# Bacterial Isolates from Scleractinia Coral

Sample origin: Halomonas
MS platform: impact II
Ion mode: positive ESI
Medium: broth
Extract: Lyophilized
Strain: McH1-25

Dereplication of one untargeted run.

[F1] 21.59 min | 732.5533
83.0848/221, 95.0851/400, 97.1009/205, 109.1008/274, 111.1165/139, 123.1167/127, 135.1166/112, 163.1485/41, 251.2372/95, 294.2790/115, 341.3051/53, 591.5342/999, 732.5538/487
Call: [M+H]+ of PE 35:1, C40H78NO8P (rule-based lipid annotation).
Peaks:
83.0848: C6H11+
95.0851: C7H11+
97.1009: C7H13+
109.1008: C8H13+
111.1165: C8H15+
123.1167: C9H15+
135.1166: C10H15+
251.2372: C17H31O+
294.2790: C19H36NO+
341.3051: C21H41O3+
591.5342: C38H71O4+ (loss of C2H8NO4P)
732.5538: C40H79NO8P+ (precursor)

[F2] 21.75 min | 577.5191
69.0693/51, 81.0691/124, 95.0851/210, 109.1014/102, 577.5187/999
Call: Composition C37H69O4+; not identified further. Class: Glycerolipids.
Peaks:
69.0693: C5H9+
81.0691: C6H9+
95.0851: C7H11+
109.1014: C8H13+
577.5187: C37H69O4+ (precursor)

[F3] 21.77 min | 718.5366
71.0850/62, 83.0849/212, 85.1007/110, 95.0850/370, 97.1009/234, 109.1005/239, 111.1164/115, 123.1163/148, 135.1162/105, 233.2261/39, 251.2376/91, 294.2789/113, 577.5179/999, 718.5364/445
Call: [M+H]+ of PE 34:1, C39H76NO8P (rule-based lipid annotation). Only the total of carbons and double bonds is known.
Peaks:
71.0850: C5H11+
83.0849: C6H11+
85.1007: C6H13+
95.0850: C7H11+
97.1009: C7H13+
109.1005: C8H13+
111.1164: C8H15+
123.1163: C9H15+
135.1162: C10H15+
294.2789: C19H36NO+
577.5179: C37H69O4+ (loss of C2H8NO4P)
718.5364: C39H77NO8P+ (precursor)

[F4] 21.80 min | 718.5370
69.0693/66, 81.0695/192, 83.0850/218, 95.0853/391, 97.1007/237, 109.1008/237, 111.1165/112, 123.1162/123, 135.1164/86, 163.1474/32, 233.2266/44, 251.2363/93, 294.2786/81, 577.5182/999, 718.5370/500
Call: PE 34:1, C39H76NO8P, [M+H]+; phosphatidylethanolamine by its class-specific fragments.
Peaks:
69.0693: C5H9+
81.0695: C6H9+
83.0850: C6H11+
95.0853: C7H11+
97.1007: C7H13+
109.1008: C8H13+
111.1165: C8H15+
123.1162: C9H15+
135.1164: C10H15+
233.2266: C17H29+
251.2363: C17H31O+
294.2786: C19H36NO+
577.5182: C37H69O4+ (loss of C2H8NO4P)
718.5370: C39H77NO8P+ (precursor)

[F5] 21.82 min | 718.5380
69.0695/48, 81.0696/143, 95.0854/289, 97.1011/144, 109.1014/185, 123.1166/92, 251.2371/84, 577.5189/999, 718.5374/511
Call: Lipid: PE 34:1 (C39H76NO8P, [M+H]+).
Peaks:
69.0695: C5H9+
81.0696: C6H9+
95.0854: C7H11+
97.1011: C7H13+
109.1014: C8H13+
123.1166: C9H15+
251.2371: C17H31O+
577.5189: C37H69O4+ (loss of C2H8NO4P)
718.5374: C39H77NO8P+ (precursor)
